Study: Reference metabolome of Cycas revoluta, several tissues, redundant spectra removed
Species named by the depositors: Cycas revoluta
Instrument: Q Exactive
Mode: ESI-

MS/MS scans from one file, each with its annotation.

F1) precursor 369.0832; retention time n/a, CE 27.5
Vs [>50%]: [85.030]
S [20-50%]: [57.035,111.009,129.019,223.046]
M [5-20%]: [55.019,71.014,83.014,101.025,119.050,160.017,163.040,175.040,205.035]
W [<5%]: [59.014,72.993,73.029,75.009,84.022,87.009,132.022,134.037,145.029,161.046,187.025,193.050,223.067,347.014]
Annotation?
Likely formula C16H18O10 ([M-H]-, ion C16H17O10-). Estimated probability 0.99.
Peak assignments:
  m/z 223.046 C7H11O8- (loss of C9H6O2)
  m/z 205.035 C7H9O7- (loss of C9H8O3)
  m/z 175.040 C10H7O3- (loss of C6H10O7)
  m/z 163.040 C9H7O3-
  m/z 161.046 C6H9O5-
  m/z 129.019 C5H5O4-
  m/z 119.050 C8H7O-
  m/z 111.009 C5H3O3-
  m/z 101.025 C4H5O3-
  m/z 85.030 C4H5O2-
  m/z 83.014 C4H3O2-
  m/z 71.014 C3H3O2-
  m/z 59.014 C2H3O2-
  m/z 57.035 C3H5O-
  m/z 55.019 C3H3O-
Possible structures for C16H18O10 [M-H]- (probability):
  COC(C(O)C(=O)O)C(O)C(OC(=O)C=Cc1ccc(O)cc1)C(=O)O (in silico) 0.09
  COC(C(OC(=O)C=Cc1ccc(O)cc1)C(=O)O)C(O)C(O)C(=O)O (in silico) 0.04
  not listed 0.87

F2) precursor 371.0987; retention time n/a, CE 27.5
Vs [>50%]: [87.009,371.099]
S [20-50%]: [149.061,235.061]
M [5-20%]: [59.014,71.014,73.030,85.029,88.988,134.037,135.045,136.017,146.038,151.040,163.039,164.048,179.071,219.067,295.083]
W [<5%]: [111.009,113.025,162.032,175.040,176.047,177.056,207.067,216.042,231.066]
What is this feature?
Likely formula C16H20O10 ([M-H]-, ion C16H19O10-). Estimated probability 0.84.
Peak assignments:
  m/z 371.099 C16H19O10- (precursor)
  m/z 295.083 C14H15O7- (loss of C2H4O3)
  m/z 235.061 C12H11O5- (loss of C4H8O5)
  m/z 231.066 C13H11O4- (loss of C3H8O6)
  m/z 219.067 C12H11O4- (loss of C4H8O6)
  m/z 207.067 C11H11O4- (loss of C5H8O6)
  m/z 179.071 C10H11O3- (loss of C6H8O7)
  m/z 177.056 C10H9O3- (loss of C6H10O7)
  m/z 175.040 C10H7O3- (loss of C6H12O7)
  m/z 164.048 C9H8O3-•
  m/z 163.039 C9H7O3-
  m/z 151.040 C8H7O3-
  m/z 149.061 C9H9O2-
  m/z 146.038 C9H6O2-•
  m/z 136.017 C7H4O3-•
  m/z 135.045 C8H7O2-
  m/z 134.037 C8H6O2-•
  m/z 113.025 C5H5O3-
  m/z 88.988 C2HO4-
  m/z 87.009 C3H3O3-
  m/z 85.029 C4H5O2-
  m/z 73.030 C3H5O2-
  m/z 71.014 C3H3O2-
  m/z 59.014 C2H3O2-

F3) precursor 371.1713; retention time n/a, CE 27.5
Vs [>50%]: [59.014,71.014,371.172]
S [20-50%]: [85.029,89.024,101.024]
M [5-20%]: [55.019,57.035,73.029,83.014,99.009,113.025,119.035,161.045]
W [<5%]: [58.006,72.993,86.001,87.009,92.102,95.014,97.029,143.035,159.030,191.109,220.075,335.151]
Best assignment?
Likely formula C18H28O8 ([M-H]-, ion C18H27O8-). Estimated probability 0.87.
Peak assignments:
  m/z 371.172 C18H27O8- (precursor)
  m/z 335.151 C18H23O6- (loss of 2 H2O)
  m/z 161.045 C6H9O5-
  m/z 119.035 C4H7O4-
  m/z 113.025 C5H5O3-
  m/z 101.024 C4H5O3-
  m/z 99.009 C4H3O3-
  m/z 95.014 C5H3O2-
  m/z 89.024 C3H5O3-
  m/z 85.029 C4H5O2-
  m/z 83.014 C4H3O2-
  m/z 73.029 C3H5O2-
  m/z 72.993 C2HO3-
  m/z 71.014 C3H3O2-
  m/z 59.014 C2H3O2-
  m/z 57.035 C3H5O-
  m/z 55.019 C3H3O-

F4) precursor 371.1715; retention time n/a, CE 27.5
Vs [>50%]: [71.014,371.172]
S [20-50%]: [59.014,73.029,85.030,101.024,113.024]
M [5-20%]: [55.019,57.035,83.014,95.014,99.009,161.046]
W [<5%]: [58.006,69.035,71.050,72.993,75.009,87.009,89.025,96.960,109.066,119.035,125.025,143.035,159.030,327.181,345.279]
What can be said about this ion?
Likely formula C18H28O8 ([M-H]-, ion C18H27O8-). Estimated probability 0.85.
Peak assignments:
  m/z 371.172 C18H27O8- (precursor)
  m/z 161.046 C6H9O5-
  m/z 113.024 C5H5O3-
  m/z 101.024 C4H5O3-
  m/z 99.009 C4H3O3-
  m/z 95.014 C5H3O2-
  m/z 89.025 C3H5O3-
  m/z 87.009 C3H3O3-
  m/z 85.030 C4H5O2-
  m/z 83.014 C4H3O2-
  m/z 73.029 C3H5O2-
  m/z 71.050 C4H7O-
  m/z 71.014 C3H3O2-
  m/z 59.014 C2H3O2-
  m/z 57.035 C3H5O-
  m/z 55.019 C3H3O-

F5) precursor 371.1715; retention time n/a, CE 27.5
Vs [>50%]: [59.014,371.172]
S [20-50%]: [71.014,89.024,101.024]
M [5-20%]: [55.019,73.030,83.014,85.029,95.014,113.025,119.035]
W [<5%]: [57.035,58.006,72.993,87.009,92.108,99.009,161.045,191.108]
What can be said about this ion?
Likely formula C18H28O8 ([M-H]-, ion C18H27O8-). Estimated probability 0.89.
Peak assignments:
  m/z 371.172 C18H27O8- (precursor)
  m/z 119.035 C4H7O4-
  m/z 113.025 C5H5O3-
  m/z 101.024 C4H5O3-
  m/z 95.014 C5H3O2-
  m/z 89.024 C3H5O3-
  m/z 85.029 C4H5O2-
  m/z 83.014 C4H3O2-
  m/z 73.030 C3H5O2-
  m/z 71.014 C3H3O2-
  m/z 59.014 C2H3O2-
  m/z 55.019 C3H3O-

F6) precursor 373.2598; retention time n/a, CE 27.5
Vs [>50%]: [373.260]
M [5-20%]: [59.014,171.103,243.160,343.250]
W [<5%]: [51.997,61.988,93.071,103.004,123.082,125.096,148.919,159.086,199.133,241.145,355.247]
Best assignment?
Composition C20H37O6-; not identified further. Estimated probability 0.96.
Peak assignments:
  m/z 373.260 C20H37O6- (precursor)
  m/z 343.250 C19H35O5- (loss of CH2O)
  m/z 243.160 C13H23O4- (loss of C7H14O2)
  m/z 241.145 C13H21O4- (loss of C7H16O2)
  m/z 199.133 C11H19O3- (loss of C9H18O3)
  m/z 171.103 C9H15O3-
  m/z 123.082 C8H11O-
  m/z 103.004 C3H3O4-
  m/z 93.071 C7H9-
  m/z 59.014 C2H3O2-

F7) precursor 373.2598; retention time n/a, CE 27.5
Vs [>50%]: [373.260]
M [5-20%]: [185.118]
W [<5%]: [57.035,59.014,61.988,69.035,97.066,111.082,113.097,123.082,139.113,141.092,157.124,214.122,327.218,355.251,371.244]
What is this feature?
Likely formula C20H38O6 ([M-H]-, ion C20H37O6-). Estimated probability 0.95.
Peak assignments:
  m/z 373.260 C20H37O6- (precursor)
  m/z 327.218 C18H31O5- (loss of C2H6O)
  m/z 185.118 C10H17O3- (loss of C10H20O3)
  m/z 157.124 C9H17O2-
  m/z 141.092 C8H13O2-
  m/z 139.113 C9H15O-
  m/z 123.082 C8H11O-
  m/z 113.097 C7H13O-
  m/z 97.066 C6H9O-
  m/z 57.035 C3H5O-

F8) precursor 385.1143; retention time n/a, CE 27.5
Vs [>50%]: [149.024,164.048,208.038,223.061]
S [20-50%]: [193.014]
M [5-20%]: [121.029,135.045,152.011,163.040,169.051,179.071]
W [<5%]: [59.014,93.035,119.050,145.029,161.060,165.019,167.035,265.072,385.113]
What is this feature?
Likely formula C17H22O10 ([M-H]-, ion C17H21O10-). Estimated probability 0.99.
Peak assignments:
  m/z 385.113 C17H21O10- (precursor)
  m/z 223.061 C11H11O5- (loss of C6H10O5)
  m/z 208.038 C10H8O5-•
  m/z 193.014 C9H5O5- (loss of C8H16O5)
  m/z 179.071 C10H11O3-
  m/z 169.051 C8H9O4-
  m/z 165.019 C8H5O4-
  m/z 164.048 C9H8O3-•
  m/z 163.040 C9H7O3-
  m/z 152.011 C7H4O4-•
  m/z 149.024 C8H5O3-
  m/z 135.045 C8H7O2-
  m/z 121.029 C7H5O2-
Possible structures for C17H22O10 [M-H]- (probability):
  Sinapic acid O-glucoside, COc1cc(C=CC(=O)O)cc(OC)c1OC1OC(CO)C(O)C(O)C1O 0.49
  Sinapoylhexoside, COc1cc(C=CC(=O)OC2OC(CO)C(O)C(O)C2O)cc(OC)c1O 0.16
  not listed 0.35

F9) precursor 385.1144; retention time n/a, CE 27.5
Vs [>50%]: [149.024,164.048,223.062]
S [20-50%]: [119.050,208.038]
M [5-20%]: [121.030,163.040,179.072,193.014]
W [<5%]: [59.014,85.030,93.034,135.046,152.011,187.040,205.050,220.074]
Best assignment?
Likely formula C17H22O10 ([M-H]-, ion C17H21O10-). Estimated probability 0.97.
Peak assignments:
  m/z 223.062 C11H11O5- (loss of C6H10O5)
  m/z 208.038 C10H8O5-•
  m/z 193.014 C9H5O5- (loss of C8H16O5)
  m/z 179.072 C10H11O3-
  m/z 164.048 C9H8O3-•
  m/z 163.040 C9H7O3-
  m/z 149.024 C8H5O3-
  m/z 121.030 C7H5O2-
  m/z 119.050 C8H7O-
Possible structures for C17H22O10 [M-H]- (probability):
  Sinapic acid O-glucoside, COc1cc(C=CC(=O)O)cc(OC)c1OC1OC(CO)C(O)C(O)C1O 0.49
  Sinapoylhexoside, COc1cc(C=CC(=O)OC2OC(CO)C(O)C(O)C2O)cc(OC)c1O 0.16
  not listed 0.35

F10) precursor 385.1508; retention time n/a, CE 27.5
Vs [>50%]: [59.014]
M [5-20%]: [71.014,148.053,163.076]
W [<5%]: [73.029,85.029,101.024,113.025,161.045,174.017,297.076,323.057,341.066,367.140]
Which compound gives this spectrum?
Composition C18H25O9-; not identified further. Estimated probability 1.00.
Peak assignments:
  m/z 163.076 C10H11O2-
  m/z 161.045 C6H9O5-
  m/z 148.053 C9H8O2-•
  m/z 71.014 C3H3O2-
  m/z 59.014 C2H3O2-
Possible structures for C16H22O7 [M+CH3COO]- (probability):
  Eugenyl glucoside, C=CCc1ccc(OC2OC(CO)C(O)C(O)C2O)c(OC)c1 0.18
  not listed 0.82

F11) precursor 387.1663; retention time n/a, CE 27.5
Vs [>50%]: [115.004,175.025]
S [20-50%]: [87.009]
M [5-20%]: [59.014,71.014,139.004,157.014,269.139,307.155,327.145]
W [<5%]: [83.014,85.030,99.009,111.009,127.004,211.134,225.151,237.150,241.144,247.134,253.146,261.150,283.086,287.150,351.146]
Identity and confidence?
Likely formula C18H28O9 ([M-H]-, ion C18H27O9-). Estimated probability 0.97.
Peak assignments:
  m/z 327.145 C16H23O7- (loss of C2H4O2)
  m/z 307.155 C17H23O5- (loss of CH4O4)
  m/z 287.150 C14H23O6- (loss of C4H4O3)
  m/z 269.139 C14H21O5- (loss of C4H6O4)
  m/z 261.150 C16H21O3- (loss of C2H6O6)
  m/z 241.144 C13H21O4- (loss of C5H6O5)
  m/z 175.025 C6H7O6-
  m/z 157.014 C6H5O5-
  m/z 115.004 C4H3O4-
  m/z 111.009 C5H3O3-
  m/z 87.009 C3H3O3-
  m/z 71.014 C3H3O2-
  m/z 59.014 C2H3O2-

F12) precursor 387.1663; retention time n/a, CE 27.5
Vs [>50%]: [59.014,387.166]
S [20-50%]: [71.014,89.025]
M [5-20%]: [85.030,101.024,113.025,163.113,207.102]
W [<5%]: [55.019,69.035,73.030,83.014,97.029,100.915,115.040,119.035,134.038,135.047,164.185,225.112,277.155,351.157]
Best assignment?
Likely formula C18H28O9 ([M-H]-, ion C18H27O9-). Class: Fatty Acyls. Estimated probability 0.98.
Peak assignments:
  m/z 387.166 C18H27O9- (precursor)
  m/z 207.102 C12H15O3- (loss of C6H12O6)
  m/z 163.113 C11H15O-
  m/z 119.035 C4H7O4-
  m/z 115.040 C5H7O3-
  m/z 113.025 C5H5O3-
  m/z 101.024 C4H5O3-
  m/z 89.025 C3H5O3-
  m/z 85.030 C4H5O2-
  m/z 73.030 C3H5O2-
  m/z 71.014 C3H3O2-
  m/z 59.014 C2H3O2-
  m/z 55.019 C3H3O-
Possible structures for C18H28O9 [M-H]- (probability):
  12:4+3O fatty acyl hexoside, O=C(O)CC1CCC(=O)C1CC=CCCOC1OC(CO)C(O)C(O)C1O 0.30
  CC=CC(CC1C(=O)CCC1CC(=O)O)OC1OC(CO)C(O)C(O)C1O 0.07
  beta-Glucopyranosyl-11-hydroxyjasmonic acid, CC(C=CCC1C(=O)CCC1CC(=O)O)OC1OC(CO)C(O)C(O)C1O 0.05
  O=C(O)CC1CCC(=O)C1CC=CCCOC1C(CO)OC(O)C(O)C1O 0.04
  CCC=CCC1C(=O)CC(OC2OC(CO)C(O)C(O)C2O)C1CC(=O)O 0.04
  not listed 0.50

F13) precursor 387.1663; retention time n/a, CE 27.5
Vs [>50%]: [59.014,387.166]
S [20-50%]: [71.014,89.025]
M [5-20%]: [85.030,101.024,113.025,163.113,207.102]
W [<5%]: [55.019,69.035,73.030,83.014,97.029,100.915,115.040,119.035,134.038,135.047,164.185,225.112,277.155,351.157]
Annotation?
Likely formula C18H28O9 ([M-H]-, ion C18H27O9-). Class: Fatty Acyls. Estimated probability 0.98.
Peak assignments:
  m/z 387.166 C18H27O9- (precursor)
  m/z 207.102 C12H15O3- (loss of C6H12O6)
  m/z 163.113 C11H15O-
  m/z 119.035 C4H7O4-
  m/z 115.040 C5H7O3-
  m/z 113.025 C5H5O3-
  m/z 101.024 C4H5O3-
  m/z 89.025 C3H5O3-
  m/z 85.030 C4H5O2-
  m/z 73.030 C3H5O2-
  m/z 71.014 C3H3O2-
  m/z 59.014 C2H3O2-
  m/z 55.019 C3H3O-
Possible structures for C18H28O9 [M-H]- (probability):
  12:4+3O fatty acyl hexoside, O=C(O)CC1CCC(=O)C1CC=CCCOC1OC(CO)C(O)C(O)C1O 0.30
  CC=CC(CC1C(=O)CCC1CC(=O)O)OC1OC(CO)C(O)C(O)C1O 0.07
  beta-Glucopyranosyl-11-hydroxyjasmonic acid, CC(C=CCC1C(=O)CCC1CC(=O)O)OC1OC(CO)C(O)C(O)C1O 0.05
  O=C(O)CC1CCC(=O)C1CC=CCCOC1C(CO)OC(O)C(O)C1O 0.04
  CCC=CCC1C(=O)CC(OC2OC(CO)C(O)C(O)C2O)C1CC(=O)O 0.04
  not listed 0.50

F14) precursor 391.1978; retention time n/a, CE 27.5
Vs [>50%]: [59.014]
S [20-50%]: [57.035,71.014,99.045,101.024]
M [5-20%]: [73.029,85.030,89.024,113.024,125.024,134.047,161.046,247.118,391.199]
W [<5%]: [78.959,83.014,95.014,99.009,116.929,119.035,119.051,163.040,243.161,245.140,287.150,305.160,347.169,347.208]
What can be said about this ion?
Likely formula C18H32O9 ([M-H]-, ion C18H31O9-). Estimated probability 0.83.
Peak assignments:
  m/z 391.199 C18H31O9- (precursor)
  m/z 247.118 C11H19O6- (loss of C7H12O3)
  m/z 163.040 C9H7O3-
  m/z 161.046 C6H9O5-
  m/z 125.024 C6H5O3-
  m/z 119.051 C8H7O-
  m/z 113.024 C5H5O3-
  m/z 101.024 C4H5O3-
  m/z 99.045 C5H7O2-
  m/z 89.024 C3H5O3-
  m/z 85.030 C4H5O2-
  m/z 83.014 C4H3O2-
  m/z 73.029 C3H5O2-
  m/z 71.014 C3H3O2-
  m/z 59.014 C2H3O2-
  m/z 57.035 C3H5O-

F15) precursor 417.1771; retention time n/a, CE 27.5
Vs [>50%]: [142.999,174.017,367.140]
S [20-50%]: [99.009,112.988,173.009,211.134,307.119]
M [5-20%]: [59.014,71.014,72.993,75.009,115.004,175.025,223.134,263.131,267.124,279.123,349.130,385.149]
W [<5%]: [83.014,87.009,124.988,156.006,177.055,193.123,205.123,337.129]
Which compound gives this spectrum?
Likely formula C19H30O10 ([M-H]-, ion C19H29O10-). Estimated probability 0.95.
Peak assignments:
  m/z 367.140 C18H23O8- (loss of CH6O2)
  m/z 349.130 C18H21O7- (loss of CH8O3)
  m/z 337.129 C17H21O7- (loss of C2H8O3)
  m/z 307.119 C16H19O6- (loss of C3H10O4)
  m/z 279.123 C15H19O5- (loss of C4H10O5)
  m/z 267.124 C14H19O5- (loss of C5H10O5)
  m/z 223.134 C13H19O3- (loss of C6H10O7)
  m/z 211.134 C12H19O3-
  m/z 205.123 C13H17O2-
  m/z 177.055 C10H9O3-
  m/z 175.025 C6H7O6-
  m/z 174.017 C6H6O6-•
  m/z 173.009 C6H5O6-
  m/z 142.999 C5H3O5-
  m/z 115.004 C4H3O4-
  m/z 112.988 C4HO4-
  m/z 99.009 C4H3O3-
  m/z 87.009 C3H3O3-
  m/z 75.009 C2H3O3-
  m/z 72.993 C2HO3-
  m/z 71.014 C3H3O2-
  m/z 59.014 C2H3O2-

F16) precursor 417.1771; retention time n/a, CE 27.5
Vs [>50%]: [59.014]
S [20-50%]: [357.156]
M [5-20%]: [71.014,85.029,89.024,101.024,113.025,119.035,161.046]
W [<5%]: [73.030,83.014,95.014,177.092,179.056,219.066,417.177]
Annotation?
Composition C19H29O10-; not identified further. Estimated probability 1.00.
Peak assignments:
  m/z 417.177 C19H29O10- (precursor)
  m/z 357.156 C17H25O8- (loss of C2H4O2)
  m/z 177.092 C11H13O2-
  m/z 161.046 C6H9O5-
  m/z 119.035 C4H7O4-
  m/z 113.025 C5H5O3-
  m/z 101.024 C4H5O3-
  m/z 89.024 C3H5O3-
  m/z 85.029 C4H5O2-
  m/z 71.014 C3H3O2-
  m/z 59.014 C2H3O2-

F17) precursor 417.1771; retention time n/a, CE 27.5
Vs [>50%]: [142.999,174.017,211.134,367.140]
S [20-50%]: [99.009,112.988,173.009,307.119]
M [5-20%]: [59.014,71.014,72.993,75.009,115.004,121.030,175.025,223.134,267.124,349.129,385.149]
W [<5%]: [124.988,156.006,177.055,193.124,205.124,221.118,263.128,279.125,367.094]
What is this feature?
Likely formula C19H30O10 ([M-H]-, ion C19H29O10-). Estimated probability 0.95.
Peak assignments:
  m/z 367.140 C18H23O8- (loss of CH6O2)
  m/z 349.129 C18H21O7- (loss of CH8O3)
  m/z 307.119 C16H19O6- (loss of C3H10O4)
  m/z 267.124 C14H19O5- (loss of C5H10O5)
  m/z 223.134 C13H19O3- (loss of C6H10O7)
  m/z 211.134 C12H19O3-
  m/z 205.124 C13H17O2-
  m/z 193.124 C12H17O2-
  m/z 175.025 C6H7O6-
  m/z 174.017 C6H6O6-•
  m/z 173.009 C6H5O6-
  m/z 142.999 C5H3O5-
  m/z 121.030 C7H5O2-
  m/z 115.004 C4H3O4-
  m/z 112.988 C4HO4-
  m/z 99.009 C4H3O3-
  m/z 75.009 C2H3O3-
  m/z 72.993 C2HO3-
  m/z 71.014 C3H3O2-
  m/z 59.014 C2H3O2-

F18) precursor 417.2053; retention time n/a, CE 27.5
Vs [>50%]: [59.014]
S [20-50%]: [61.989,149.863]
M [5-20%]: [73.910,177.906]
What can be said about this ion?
Unknown.

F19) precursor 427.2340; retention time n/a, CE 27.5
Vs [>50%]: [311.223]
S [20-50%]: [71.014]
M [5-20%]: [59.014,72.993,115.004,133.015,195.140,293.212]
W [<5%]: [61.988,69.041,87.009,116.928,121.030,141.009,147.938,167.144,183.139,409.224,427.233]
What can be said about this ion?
Likely formula C22H36O8 ([M-H]-, ion C22H35O8-). Estimated probability 0.95.
Peak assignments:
  m/z 427.233 C22H35O8- (precursor)
  m/z 311.223 C18H31O4- (loss of C4H4O4)
  m/z 293.212 C18H29O3- (loss of C4H6O5)
  m/z 195.140 C12H19O2-
  m/z 133.015 C4H5O5-
  m/z 115.004 C4H3O4-
  m/z 72.993 C2HO3-
  m/z 71.014 C3H3O2-
  m/z 59.014 C2H3O2-

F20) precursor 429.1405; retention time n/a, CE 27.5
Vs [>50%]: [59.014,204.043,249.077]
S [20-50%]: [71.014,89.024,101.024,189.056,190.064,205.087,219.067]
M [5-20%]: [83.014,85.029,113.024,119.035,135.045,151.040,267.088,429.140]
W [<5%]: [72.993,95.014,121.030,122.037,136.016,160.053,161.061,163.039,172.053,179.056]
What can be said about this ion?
Likely formula C19H26O11 ([M-H]-, ion C19H25O11-). Estimated probability 1.00.
Peak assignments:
  m/z 429.140 C19H25O11- (precursor)
  m/z 267.088 C13H15O6- (loss of C6H10O5)
  m/z 249.077 C13H13O5- (loss of C6H12O6)
  m/z 219.067 C12H11O4-
  m/z 205.087 C12H13O3-
  m/z 204.043 C11H8O4-•
  m/z 190.064 C11H10O3-•
  m/z 189.056 C11H9O3-
  m/z 161.061 C10H9O2-
  m/z 151.040 C8H7O3-
  m/z 135.045 C8H7O2-
  m/z 121.030 C7H5O2-
  m/z 119.035 C4H7O4-
  m/z 113.024 C5H5O3-
  m/z 101.024 C4H5O3-
  m/z 89.024 C3H5O3-
  m/z 85.029 C4H5O2-
  m/z 83.014 C4H3O2-
  m/z 72.993 C2HO3-
  m/z 71.014 C3H3O2-
  m/z 59.014 C2H3O2-

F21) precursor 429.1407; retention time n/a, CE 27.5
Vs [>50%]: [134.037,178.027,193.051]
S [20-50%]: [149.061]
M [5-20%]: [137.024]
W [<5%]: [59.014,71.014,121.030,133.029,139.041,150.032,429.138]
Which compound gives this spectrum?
Likely formula C19H26O11 ([M-H]-, ion C19H25O11-). Estimated probability 1.00.
Peak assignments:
  m/z 429.138 C19H25O11- (precursor)
  m/z 193.051 C10H9O4-
  m/z 178.027 C9H6O4-•
  m/z 149.061 C9H9O2-
  m/z 139.041 C7H7O3-
  m/z 137.024 C7H5O3-
  m/z 134.037 C8H6O2-•
Possible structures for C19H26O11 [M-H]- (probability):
  Regaloside F, COc1cc(C=CC(=O)OCC(O)COC2OC(CO)C(O)C(O)C2O)ccc1O 0.04
  COc1cc(C=CC(=O)O)ccc1OC(CO)COC1OC(CO)C(O)C(O)C1O (in silico) 0.04
  COc1ccc(C=CC(=O)OCC(O)COC2OC(CO)C(O)C(O)C2O)cc1O (in silico) 0.03
  not listed 0.89

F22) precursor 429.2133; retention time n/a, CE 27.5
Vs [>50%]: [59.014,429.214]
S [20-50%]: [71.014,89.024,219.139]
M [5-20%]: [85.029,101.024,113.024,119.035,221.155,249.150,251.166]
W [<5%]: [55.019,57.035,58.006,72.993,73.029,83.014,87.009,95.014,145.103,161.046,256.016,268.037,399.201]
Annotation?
Likely formula C21H34O9 ([M-H]-, ion C21H33O9-). Estimated probability 0.70.
Peak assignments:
  m/z 429.214 C21H33O9- (precursor)
  m/z 251.166 C15H23O3- (loss of C6H10O6)
  m/z 249.150 C15H21O3- (loss of C6H12O6)
  m/z 221.155 C14H21O2-
  m/z 219.139 C14H19O2-
  m/z 119.035 C4H7O4-
  m/z 113.024 C5H5O3-
  m/z 101.024 C4H5O3-
  m/z 89.024 C3H5O3-
  m/z 85.029 C4H5O2-
  m/z 71.014 C3H3O2-
  m/z 59.014 C2H3O2-
